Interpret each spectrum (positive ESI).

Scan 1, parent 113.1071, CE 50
s 20-100%: 70.0651 [C4H8N+ (C2H5N lost)] / 96.0806 [C6H10N+ (NH3 lost)] / 113.1072 [precursor]. w 0-5%: 44.0494 [C2H6N+ (C4H7N lost)].
Identity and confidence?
Composition C6H13N2+; not identified further. Observed at 469 s.
Possible structures for C6H12N2 [M+H]+ (probability): 2,4,5-trimethyl-2,3-dihydro-1H-imidazole, CC1=C(C)NC(C)N1 0.06; 5,6-dimethyl-1,2,3,6-tetrahydropyrazine, CC1=NCCNC1C 0.06; 1,2,3,6,7,8-hexahydro-1,4-diazocine, C1=NCCNCCC1 0.06; 1-[(2R)-pyrrolidin-2-yl]ethanimine, CC(=N)C1CCCN1 0.03; not listed 0.79

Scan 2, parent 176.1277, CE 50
s 20-100%: 60.0807 [C3H10N+] / 85.0283 [C4H5O2+ (C4H13NO lost)] / 89.0232 / 117.0545 [C5H9O3+ (C3H9N lost)] / 176.1280 [precursor]. m 5-20%: 59.0491 / 61.0283 [C2H5O2+] / 71.0489 [C4H7O+] / 89.0595. w 0-5%: 45.0335 / 57.0335 [C3H5O+] / 99.0439 [C5H7O2+ (C3H11NO lost)].
Identity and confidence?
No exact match. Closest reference: Carnitine, C[N+](C)(C)CC(O)CC(=O)[O-] ([M+H]+ 162.1125), shifted by +14.0157 (+CH2). That gives C8H17NO3 ([M+H]+). The scaffold is a hypothesis. Observed at 471 s.

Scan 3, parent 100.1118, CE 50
s 20-100%: 55.0543 [C4H7+ (C2H7N lost)] / 100.1121 [precursor]. m 5-20%: 58.0652 [C3H8N+ (C3H6 lost)] / 83.0856 [C6H11+ (NH3 lost)] / 95.0921.
Identity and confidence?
C6H14N+; most likely C6H13N as [M+H]+. No structure assigned. Observed at 470 s.
Possible structures for C6H13N [M+H]+ (probability): Cyclohexylamine, NC1CCCCC1 0.04; CC1CCCCN1 0.04; 2,5-dimethylpyrrolidine, CC1CCC(C)N1 0.04; 2-ethylpyrrolidine, CCC1CCCN1 0.03; not listed 0.85

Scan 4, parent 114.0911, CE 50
s 20-100%: 44.0494 [C2H6N+ (C4H6O lost)] / 72.0806 [C4H10N+ (C2H2O lost)] / 114.0915 [precursor]. m 5-20%: 43.0178 [C2H3O+ (C4H9N lost)] / 58.0652 [C3H8N+ (C3H4O lost)] / 64.9143 / 86.0597 [C4H8NO+ (C2H4 lost)] / 102.0225.
Which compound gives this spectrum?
Composition C6H12NO+; not identified further. Observed at 471 s.

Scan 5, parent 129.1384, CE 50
s 20-100%: 58.0652 [C3H8N+ (C4H9N lost)] / 84.0806 [C5H10N+ (C2H7N lost)] / 112.1118 [C7H14N+ (NH3 lost)] / 129.1386 [precursor].
What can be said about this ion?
Composition C7H17N2+; not identified further. Possibly formed in the source. Observed at 470 s.

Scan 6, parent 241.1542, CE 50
s 20-100%: 58.0650 [C3H8N+] / 241.1547 [precursor]. m 5-20%: 84.0808 [C5H10N+]. w 0-5%: 70.0647 [C4H8N+] / 98.0965 [C6H12N+] / 128.1064 [C7H14NO+] / 144.1021 [C7H14NO2+ (C5H7NO lost)] / 158.8932 / 196.0953.
Which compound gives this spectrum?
Composition C12H21N2O3+; not identified further. Observed at 473 s.
Possible structures (probability): N,N-dimethyl-prolyl-proline, C[N+]1(C)CCCC1C(=O)N1CCCC1C(=O)O as [M]+ 0.30; CN(C)CCC=CC(=O)N1CCCC1C(=O)O as [M+H]+ (in silico) 0.03; not listed 0.67

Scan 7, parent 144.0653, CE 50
s 20-100%: 58.0651 [C3H8N+ (C3H2O3 lost)] / 59.0728 / 144.0656 [precursor]. m 5-20%: 72.0808 [C4H10N+ (C2O3 lost)] / 98.0601 [C5H8NO+ (CH2O2 lost)]. w 0-5%: 126.0549 [C6H8NO2+ (H2O lost)].
What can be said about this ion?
Composition C6H10NO3+; not identified further. Observed at 470 s.

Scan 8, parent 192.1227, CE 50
s 20-100%: 60.0807 [C3H10N+] / 102.0913 [C5H12NO+ (C3H6O3 lost)] / 192.1229 [precursor]. m 5-20%: 45.0335 [C2H5O+] / 59.0491 [C3H7O+] / 59.0731 / 75.0443 [C3H7O2+] / 87.0441 [C4H7O2+] / 133.0498 [C5H9O4+ (C3H9N lost)]. w 0-5%: 58.0651 [C3H8N+] / 98.8699 / 186.7805.
What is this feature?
C8H18NO4+; most likely C8H18NO4 as [M]+. No structure assigned. Observed at 474 s.
Possible structures for C8H18NO4 [M]+ (probability): COC(C(=O)O)C(O)C[N+](C)(C)C (in silico) 0.15; COC(=O)C(O)C(O)C[N+](C)(C)C (in silico) 0.04; not listed 0.81

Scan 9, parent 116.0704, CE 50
s 20-100%: 70.0651 [C4H8N+ pyrrolinium (proline/pyrrolidine immonium)] / 116.0705 [precursor]. m 5-20%: 72.0808 [C4H10N+ (CO2 lost)]. w 0-5%: 55.9463 / 75.8928 / 98.0967.
Annotation?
Proline, O=C(O)C1CCCN1; C5H9NO2, [M+H]+. No standard was run. Observed at 474 s.
Possible structures for C5H9NO2 [M+H]+ (probability): Proline, O=C(O)C1CCCN1 0.96; not listed 0.04

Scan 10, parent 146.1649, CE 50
s 20-100%: 72.0807 [C4H10N+ from *CCCCN]. m 5-20%: 58.0651 [C3H8N+ (C4H12N2 lost)] / 75.0916 [C3H11N2+ (C4H9N lost)] / 84.0808 / 112.1119 / 129.1384 [C7H17N2+ (NH3 lost)] / 146.1651 [precursor].
Identity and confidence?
Level 2: spermidine | C7H19N3 | [M+H]+ | NCCCCNCCCN. Observed at 470 s.

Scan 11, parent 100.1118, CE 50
s 20-100%: 55.0542 [C4H7+ (C2H7N lost)] / 100.1120 [precursor]. m 5-20%: 83.0855 [C6H11+ (NH3 lost)] / 94.9500 / 96.0387.
Identity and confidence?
Composition C6H14N+; not identified further. Class: Organonitrogen compounds. Observed at 475 s.

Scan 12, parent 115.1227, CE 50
s 20-100%: 55.0542 [C4H7+ (C2H8N2 lost)] / 72.0807 [C4H10N+ (C2H5N lost)]. m 5-20%: 70.0652 [C4H8N+ (C2H7N lost)] / 98.0962 [C6H12N+ (NH3 lost)] / 115.1233 [precursor]. w 0-5%: 44.0495 / 47.0767 / 51.0527.
What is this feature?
C6H15N2+; most likely C6H14N2 as [M+H]+. No structure assigned. Observed at 474 s.
Possible structures for C6H14N2 [M+H]+ (probability): 2,4,5-trimethylimidazolidine, CC1NC(C)C(C)N1 0.05; 2-methyl-1,3-diazepane, CC1NCCCCN1 0.04; N'-ethenylbutane-1,4-diamine, C=CNCCCCN 0.04; 2-(aziridin-1-yl)-2-methylpropan-1-amine, CC(C)(CN)N1CC1 0.03; not listed 0.84

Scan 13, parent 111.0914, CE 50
s 20-100%: 70.0650 [C4H8N+ (C2H3N lost)] / 111.0915 [precursor]. w 0-5%: 42.0338 [C2H4N+ (C4H7N lost)].
Which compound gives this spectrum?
Composition C6H11N2+; not identified further. Observed at 474 s.

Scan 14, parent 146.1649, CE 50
s 20-100%: 72.0807 [C4H10N+ from *CCCCN]. m 5-20%: 58.0651 [C3H8N+ (C4H12N2 lost)] / 75.0915 [C3H11N2+ (C4H9N lost)] / 84.0807 / 112.1119 / 129.1387 [C7H17N2+ (NH3 lost)] / 146.1651 [precursor].
Annotation?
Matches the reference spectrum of spermidine. Formula C7H19N3, ion [M+H]+, structure NCCCCNCCCN. Observed at 475 s.

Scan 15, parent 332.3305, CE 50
s 20-100%: 58.0650 [C3H8N+] / 91.0541 [C7H7+] / 240.2682 [C16H34N+ (C7H8 lost)] / 332.3309 [precursor].
Which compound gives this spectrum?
Composition C23H42N+; not identified further. Class: Benzene and substituted derivatives. Observed at 474 s.

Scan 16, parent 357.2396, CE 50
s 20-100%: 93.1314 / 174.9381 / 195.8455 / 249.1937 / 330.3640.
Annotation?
No annotation. Observed at 472 s.

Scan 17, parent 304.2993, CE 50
s 20-100%: 58.0650 [C3H8N+] / 91.0541 [C7H7+] / 212.2375 [C14H30N+ (C7H8 lost)] / 304.3000 [precursor].
What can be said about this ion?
[M]+ of C21H38N: Benzododecinium, CCCCCCCCCCCC[N+](C)(C)Cc1ccccc1, or an isomer much like it. Observed at 471 s.
Possible structures for C21H38N [M]+ (probability): Benzododecinium, CCCCCCCCCCCC[N+](C)(C)Cc1ccccc1 0.97; not listed 0.03

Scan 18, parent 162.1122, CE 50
s 20-100%: 60.0807 [C3H10N+] / 85.0283 [C4H5O2+ (C3H11NO lost)] / 103.0388 [C4H7O3+ (C3H9N lost)] / 162.1123 [precursor]. m 5-20%: 43.0178 [C2H3O+] / 102.0912 [C5H12NO+ (C2H4O2 lost)]. w 0-5%: 57.0334 [C3H5O+].
What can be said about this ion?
Composition C7H16NO3+; not identified further. Observed at 474 s.

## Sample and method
Organism or sample type: Homo sapiens (uninfected)
MS platform: Thermo Orbitrap Exploris 240
Health: uninfected
Time: 12 h
Treatment: vehicle (DMSO)
Material: red blood cells
Sample: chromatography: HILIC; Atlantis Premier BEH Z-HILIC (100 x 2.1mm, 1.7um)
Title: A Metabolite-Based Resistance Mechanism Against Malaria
